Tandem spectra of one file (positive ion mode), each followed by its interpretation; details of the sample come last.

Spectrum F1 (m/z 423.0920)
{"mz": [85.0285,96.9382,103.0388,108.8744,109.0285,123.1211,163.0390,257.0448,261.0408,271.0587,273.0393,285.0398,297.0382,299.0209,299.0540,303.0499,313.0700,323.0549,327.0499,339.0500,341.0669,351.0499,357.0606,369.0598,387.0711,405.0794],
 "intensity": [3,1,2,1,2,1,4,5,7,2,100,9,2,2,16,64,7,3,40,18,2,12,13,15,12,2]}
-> Assigned ions: 327.0499 C17H11O7+, 303.0499 C15H11O7+, 273.0393 C14H9O6+. Mangiferin, C19H18O11, [M+H]+, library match (level 2). SMILES O=c1c2cc(O)c(O)cc2oc2cc(O)c(C3OC(CO)C(O)C(O)C3O)c(O)c12 Could also be 2-C-beta-Glucofuranosylmangiferin (O=c1c2cc(O)c(O)cc2oc2cc(O)c(C3OC(C(O)CO)C(O)C3O)c(O)c12). Elutes at 0.5 min.

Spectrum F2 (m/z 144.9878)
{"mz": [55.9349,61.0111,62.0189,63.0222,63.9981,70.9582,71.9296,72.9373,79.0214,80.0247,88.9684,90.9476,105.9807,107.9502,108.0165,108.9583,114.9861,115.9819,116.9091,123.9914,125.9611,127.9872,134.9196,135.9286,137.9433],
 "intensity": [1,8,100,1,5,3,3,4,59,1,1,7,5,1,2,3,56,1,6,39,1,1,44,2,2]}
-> Unknown. Elutes at 0.5 min.

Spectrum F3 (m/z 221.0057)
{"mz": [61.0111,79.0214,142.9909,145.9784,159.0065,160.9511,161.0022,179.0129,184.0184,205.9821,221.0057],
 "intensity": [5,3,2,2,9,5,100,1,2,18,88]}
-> No confident match or formula. Elutes at 0.6 min.

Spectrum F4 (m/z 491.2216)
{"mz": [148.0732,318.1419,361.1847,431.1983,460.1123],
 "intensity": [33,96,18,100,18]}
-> Unassigned. Elutes at 0.6 min.

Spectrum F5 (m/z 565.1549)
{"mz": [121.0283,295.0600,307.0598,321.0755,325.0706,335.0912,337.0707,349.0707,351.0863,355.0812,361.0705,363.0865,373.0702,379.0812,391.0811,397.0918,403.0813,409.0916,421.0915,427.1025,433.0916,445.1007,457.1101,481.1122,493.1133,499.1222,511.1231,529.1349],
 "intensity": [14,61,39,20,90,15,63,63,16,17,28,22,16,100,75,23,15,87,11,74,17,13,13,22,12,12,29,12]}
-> [M+H]+, C26H28O14, O=c1cc(-c2ccc(O)cc2)oc2c(C3OC(CO)C(O)C(O)C3O)c(O)c(C3OCC(O)C(O)C3O)c(O)c12, Isoschaftoside [level 2] The spectrum does not separate it from Schaftoside (O=c1cc(-c2ccc(O)cc2)oc2c(C3OCC(O)C(O)C3O)c(O)c(C3OC(CO)C(O)C(O)C3O)c(O)c12). Elutes at 0.6 min.

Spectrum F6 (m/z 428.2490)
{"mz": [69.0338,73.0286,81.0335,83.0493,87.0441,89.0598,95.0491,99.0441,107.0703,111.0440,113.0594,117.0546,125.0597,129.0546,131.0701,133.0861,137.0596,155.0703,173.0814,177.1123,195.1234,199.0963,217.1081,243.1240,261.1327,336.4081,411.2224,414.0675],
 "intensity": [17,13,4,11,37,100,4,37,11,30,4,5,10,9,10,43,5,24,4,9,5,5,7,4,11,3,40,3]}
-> Fragments: 133.0861 C6H13O3+, 89.0598 C4H9O2+. Likely formula C18H34O10 ([M+NH4]+, ion C18H38NO10+). Elutes at 0.6 min.

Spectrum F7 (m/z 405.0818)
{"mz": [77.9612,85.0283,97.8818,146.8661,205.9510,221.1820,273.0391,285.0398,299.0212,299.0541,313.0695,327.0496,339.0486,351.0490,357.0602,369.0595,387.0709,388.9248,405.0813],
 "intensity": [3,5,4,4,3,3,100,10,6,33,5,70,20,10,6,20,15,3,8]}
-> C19H18O11, seen as [M+H-H2O]+. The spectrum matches Mangiferin, O=c1c2cc(O)c(O)cc2oc2cc(O)c(C3OC(CO)C(O)C(O)C3O)c(O)c12 (MSI level 2). Elutes at 0.6 min.

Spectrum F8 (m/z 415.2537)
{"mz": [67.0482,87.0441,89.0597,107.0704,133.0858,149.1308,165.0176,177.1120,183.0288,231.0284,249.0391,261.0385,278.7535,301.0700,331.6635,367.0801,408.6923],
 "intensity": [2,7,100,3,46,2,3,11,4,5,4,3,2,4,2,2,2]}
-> [M+H]+ of C18H38O10: Nonaethylene glycol, OCCOCCOCCOCCOCCOCCOCCOCCOCCO. Elutes at 0.7 min.
Chance of each structure for C18H38O10 [M+H]+: Nonaethylene glycol, OCCOCCOCCOCCOCCOCCOCCOCCOCCO (0.91) | something else (0.09)

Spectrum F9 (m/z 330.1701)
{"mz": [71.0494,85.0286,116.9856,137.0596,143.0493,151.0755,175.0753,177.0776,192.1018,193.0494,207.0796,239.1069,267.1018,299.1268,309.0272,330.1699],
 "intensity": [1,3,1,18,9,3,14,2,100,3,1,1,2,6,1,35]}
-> Putatively Reticuline (C19H23NO4, [M+H]+): COc1ccc(CC2c3cc(O)c(OC)cc3CCN2C)cc1O. Elutes at 0.7 min.

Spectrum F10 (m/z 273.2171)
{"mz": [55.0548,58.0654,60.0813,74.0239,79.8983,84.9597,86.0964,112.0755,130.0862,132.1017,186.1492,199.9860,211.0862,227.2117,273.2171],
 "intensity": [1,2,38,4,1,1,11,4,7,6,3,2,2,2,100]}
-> Assigned ions: 86.0964 C5H12N+, 60.0813 C3H10N+. Composition C14H29N2O3+; not identified further. Elutes at 0.8 min.

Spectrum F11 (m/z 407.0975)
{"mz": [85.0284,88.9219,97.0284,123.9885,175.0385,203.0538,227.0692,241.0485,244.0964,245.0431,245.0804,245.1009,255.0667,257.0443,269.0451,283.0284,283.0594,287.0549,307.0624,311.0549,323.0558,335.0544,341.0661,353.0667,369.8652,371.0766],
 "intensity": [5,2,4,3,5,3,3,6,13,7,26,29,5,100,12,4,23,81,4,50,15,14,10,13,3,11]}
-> Likely formula C19H18O10 ([M+H]+, ion C19H19O10+). Elutes at 0.8 min.

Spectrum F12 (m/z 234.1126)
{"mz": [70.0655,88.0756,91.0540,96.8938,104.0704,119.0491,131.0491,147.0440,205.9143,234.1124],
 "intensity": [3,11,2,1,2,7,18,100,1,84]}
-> Composition C13H16NO3+; not identified further. Elutes at 0.9 min.
Chance of each structure for C13H15NO3 [M+H]+: N-(3-hydroxycyclobutyl)-3-(4-hydroxyphenyl)prop-2-enamide, O=C(C=Cc1ccc(O)cc1)NC1CC(O)C1 (0.42) | 3-(4-hydroxyphenyl)-1-morpholin-4-ylprop-2-en-1-one, O=C(C=Cc1ccc(O)cc1)N1CCOCC1 (0.05) | something else (0.53)

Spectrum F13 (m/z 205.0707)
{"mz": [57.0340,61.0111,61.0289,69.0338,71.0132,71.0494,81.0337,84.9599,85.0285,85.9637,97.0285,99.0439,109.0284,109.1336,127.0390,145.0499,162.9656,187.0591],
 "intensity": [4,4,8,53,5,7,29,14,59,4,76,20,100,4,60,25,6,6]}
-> Composition C8H13O6+; not identified further. Elutes at 0.9 min.

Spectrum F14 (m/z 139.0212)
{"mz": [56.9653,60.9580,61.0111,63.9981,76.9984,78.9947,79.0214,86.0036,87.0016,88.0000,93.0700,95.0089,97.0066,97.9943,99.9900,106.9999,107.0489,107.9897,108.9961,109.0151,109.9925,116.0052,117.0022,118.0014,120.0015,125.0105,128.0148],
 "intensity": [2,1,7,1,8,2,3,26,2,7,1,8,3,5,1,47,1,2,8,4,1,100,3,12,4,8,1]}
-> Not annotated. Elutes at 0.9 min.

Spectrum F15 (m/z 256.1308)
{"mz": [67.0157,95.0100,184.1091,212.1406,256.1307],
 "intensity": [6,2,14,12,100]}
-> Fragments: 212.1406 C13H19NNa+, 184.1091 C11H15NNa+, 95.0100 C3H4NaO2+, 67.0157 C2H4NaO+. Likely formula C14H19NO2 ([M+Na]+, ion C14H19NNaO2+). Elutes at 1.0 min.

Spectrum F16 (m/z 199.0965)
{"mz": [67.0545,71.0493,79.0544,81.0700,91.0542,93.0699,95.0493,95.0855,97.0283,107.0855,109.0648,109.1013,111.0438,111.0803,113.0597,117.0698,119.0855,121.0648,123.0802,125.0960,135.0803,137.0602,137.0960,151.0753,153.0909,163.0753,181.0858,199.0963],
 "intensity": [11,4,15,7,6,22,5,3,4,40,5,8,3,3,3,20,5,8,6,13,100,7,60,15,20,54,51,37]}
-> Peaks explained: 181.0858 C10H13O3+, 163.0753 C10H11O2+, 137.0960 C9H13O+, 135.0803 C9H11O+. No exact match. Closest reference: Loliolide, CC1(C)CC(O)CC2(C)OC(=O)C=C12 ([M+H]+ 197.1172), shifted by +1.9793 (+O -CH2). Ion C10H15O4+, neutral C10H14O4. The formula is firmer than the structure. Elutes at 1.1 min.

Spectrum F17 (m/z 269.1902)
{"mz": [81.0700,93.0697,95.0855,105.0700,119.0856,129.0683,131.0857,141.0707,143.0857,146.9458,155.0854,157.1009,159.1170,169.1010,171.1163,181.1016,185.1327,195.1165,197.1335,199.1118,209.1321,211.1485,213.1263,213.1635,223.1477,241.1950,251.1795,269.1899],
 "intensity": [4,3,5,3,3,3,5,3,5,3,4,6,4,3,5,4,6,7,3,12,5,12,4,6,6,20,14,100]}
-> Composition C19H25O+; not identified further. Elutes at 1.3 min.

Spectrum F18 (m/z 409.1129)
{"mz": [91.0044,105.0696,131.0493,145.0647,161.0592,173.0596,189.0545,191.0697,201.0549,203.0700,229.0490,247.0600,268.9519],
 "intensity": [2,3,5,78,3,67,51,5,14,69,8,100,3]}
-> Peaks explained: 247.0600 C13H11O5+, 145.0647 C10H9O+. Likely formula C19H20O10 ([M+H]+, ion C19H21O10+). Elutes at 1.5 min.

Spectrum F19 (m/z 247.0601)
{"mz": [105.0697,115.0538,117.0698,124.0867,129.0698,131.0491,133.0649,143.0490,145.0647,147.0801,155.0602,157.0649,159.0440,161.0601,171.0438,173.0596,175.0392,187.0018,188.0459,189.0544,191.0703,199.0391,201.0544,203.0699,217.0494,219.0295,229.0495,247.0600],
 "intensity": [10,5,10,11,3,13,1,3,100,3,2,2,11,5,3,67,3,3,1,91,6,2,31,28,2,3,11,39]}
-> Main product ions: 203.0699 C12H11O3+, 201.0544 C12H9O3+, 189.0544 C11H9O3+, 173.0596 C11H9O2+, 145.0647 C10H9O+, 131.0491 C9H7O+. Composition C13H11O5+; not identified further. Co-elutes with F18, which gives this ion as a fragment: possibly formed in the source. Elutes at 1.5 min.

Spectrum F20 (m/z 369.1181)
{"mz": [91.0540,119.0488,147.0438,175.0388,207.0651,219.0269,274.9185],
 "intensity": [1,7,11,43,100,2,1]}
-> Composition C17H21O9+; not identified further. Elutes at 1.5 min.

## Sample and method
Instrument: Q Exactive
Preparation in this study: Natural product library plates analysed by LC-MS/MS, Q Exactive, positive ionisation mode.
Sample metadata: material: natural product library plate; method: Q Exactive, positive mode
Project: NIH NPAC ACONN Natural Products - Q-Exactive - Positive
Repository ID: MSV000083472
